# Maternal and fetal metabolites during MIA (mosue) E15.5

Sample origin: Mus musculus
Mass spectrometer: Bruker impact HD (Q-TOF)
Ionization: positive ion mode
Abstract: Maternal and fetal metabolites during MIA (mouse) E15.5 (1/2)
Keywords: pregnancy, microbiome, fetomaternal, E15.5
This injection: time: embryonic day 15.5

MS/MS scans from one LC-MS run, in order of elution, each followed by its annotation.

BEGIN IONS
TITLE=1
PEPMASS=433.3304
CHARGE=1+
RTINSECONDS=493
109.0641 67 C7H9O+
133.1005 45 C10H13+
135.1195 42
145.1008 77 C11H13+
159.1149 78
161.1322 318 C12H17+
173.1302 96
175.1484 43 C13H19+
179.0341 150 C9H7O4+
196.0673 89
213.1652 45
240.2549 41
255.2110 749 C19H27+
256.2162 205
273.2203 867 C19H29O+
274.2228 180
357.2736 77
358.2335 59
397.3136 51
415.3208 284 C27H43O3+ (loss of H2O)
416.3271 105 C27H44O3+•
433.3299 999 C27H45O4+ precursor
END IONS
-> Ion formula C27H45O4+; adduct and structure open.

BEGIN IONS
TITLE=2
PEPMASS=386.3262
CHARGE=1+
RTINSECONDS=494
85.0277 41 C4H5O2+
98.0963 67 C6H12N+
117.0542 999 C5H9O3+
146.0814 108 C6H12NO3+
163.1497 37
167.0620 48
227.0219 40
239.2426 38
240.2645 71
254.0110 49
261.2337 47
266.9995 43
279.2667 40
282.0297 37
339.3108 44
349.1805 40
352.3095 41
368.3168 78
384.0870 66
384.3175 41
384.7981 38
386.3256 730 C22H44NO4+ precursor
END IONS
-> Ion formula C22H44NO4+; adduct and structure open.

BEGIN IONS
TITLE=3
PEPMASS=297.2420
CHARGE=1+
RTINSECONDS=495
79.0534 59 C6H7+
81.0694 75 C6H9+
95.0845 102 C7H11+
99.0797 278 C6H11O+
100.0830 38
105.0697 44 C8H9+
147.1170 242 C11H15+
151.1447 38
163.1091 96
163.1468 114
167.1432 48 C11H19O+
169.1224 39
181.1551 143
243.2095 126 C18H27+ (loss of 3 H2O)
246.1487 57
261.2183 164
262.2180 53
275.1319 42
279.2313 999 C18H31O2+ (loss of H2O)
280.2354 248
287.1851 50
297.2407 526 C18H33O3+ precursor
END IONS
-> C18H33O3+; most likely C18H32O3 as [M+H]+. No structure assigned.

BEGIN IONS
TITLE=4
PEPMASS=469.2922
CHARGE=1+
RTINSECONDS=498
83.0843 23
95.0866 46
98.9837 240 H4O4P+
111.1161 37
121.1009 51 C9H13+
125.0970 24
135.1138 22
155.0102 999 C3H8O5P+
156.0170 25
173.0203 167 C3H10O6P+
189.1662 21
203.1766 30
221.2340 22
229.0459 478 C6H14O7P+
230.0492 28
297.2802 48
395.2561 126 C19H40O6P+ (loss of C3H6O2)
402.4335 28
455.3469 25
467.3103 23
467.3539 22
469.2938 503 C22H46O8P+ precursor
END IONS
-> Lipid LPG O-16:1 (C22H45O8P, [M+H]+); chains and positions are not fixed.

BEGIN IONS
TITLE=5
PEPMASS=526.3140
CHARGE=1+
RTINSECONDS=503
88.0395 188 C3H6NO2+
98.9835 25
104.1069 175 C5H14NO+
106.0491 189 C3H8NO3+
124.9993 41 C2H6O4P+
155.0104 83 C3H8O5P+
173.0186 61
184.0733 395 C5H15NO4P+
260.0502 51
267.2679 63 C18H35O+
339.2906 29
341.3042 999 C21H41O3+
342.3082 231
343.3100 31
354.2975 117
421.2690 257
422.2699 49
508.3032 209 C24H47NO8P+ (loss of H2O)
509.3084 38
510.3156 22
524.3710 749
526.3127 445 C24H49NO9P+ precursor
END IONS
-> Lipid LPS 18:0 (C24H48NO9P, [M+H]+); chains and positions are not fixed.

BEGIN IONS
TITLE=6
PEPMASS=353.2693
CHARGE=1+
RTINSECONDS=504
79.0536 67 C6H7+
81.0688 84 C6H9+
95.0876 185
121.0989 107
123.1151 85
135.1156 194 C10H15+
145.1012 114 C11H13+
147.1178 100
149.1386 85
151.1553 67
161.1269 120
165.1345 80
173.1337 151
243.2117 338
261.2199 999 C18H29O+ (loss of C3H8O3)
262.2281 124 C18H30O+•
269.0855 71
278.2120 71
279.2348 211
335.2568 251 C21H35O3+ (loss of H2O)
336.2860 65
353.2674 630 C21H37O4+ precursor
END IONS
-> Ion formula C21H37O4+; adduct and structure open.

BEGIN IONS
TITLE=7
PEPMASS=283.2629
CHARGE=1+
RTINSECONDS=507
81.0687 143
83.0858 193 C6H11+
85.1012 201 C6H13+
95.0851 138 C7H11+
97.1011 178 C7H13+
115.0756 154 C6H11O2+
121.1015 175 C9H13+
125.0965 126 C8H13O+
135.1168 214 C10H15+
139.1112 196 C9H15O+
149.1303 155
163.1478 125
167.1425 187 C11H19O+
181.1564 154
185.1521 136
195.1740 179 C13H23O+ (loss of C5H12O)
199.1681 136 C12H23O2+ (loss of C6H12)
247.2421 527 C18H31+ (loss of 2 H2O)
248.2456 155
265.2531 999 C18H33O+ (loss of H2O)
266.2576 197
283.2624 479 C18H35O2+ precursor
END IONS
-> Ion formula C18H35O2+; adduct and structure open.

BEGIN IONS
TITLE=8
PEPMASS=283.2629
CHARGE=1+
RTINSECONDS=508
83.0846 114 C6H11+
85.1010 216 C6H13+
95.0849 125 C7H11+
97.1008 167 C7H13+
121.1019 137 C9H13+
125.0962 163 C8H13O+
129.0895 102
135.1169 212 C10H15+
139.1116 148 C9H15O+
143.1089 98
149.1324 109 C11H17+
153.1266 163 C10H17O+
163.1475 165
167.1427 145 C11H19O+
171.1371 139 C10H19O2+
181.1583 130 C12H21O+
195.1726 148
213.1840 102 C13H25O2+ (loss of C5H10)
247.2409 627 C18H31+ (loss of 2 H2O)
265.2513 999 C18H33O+ (loss of H2O)
266.2540 136
283.2626 438 C18H35O2+ precursor
END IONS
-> Ion formula C18H35O2+; adduct and structure open.
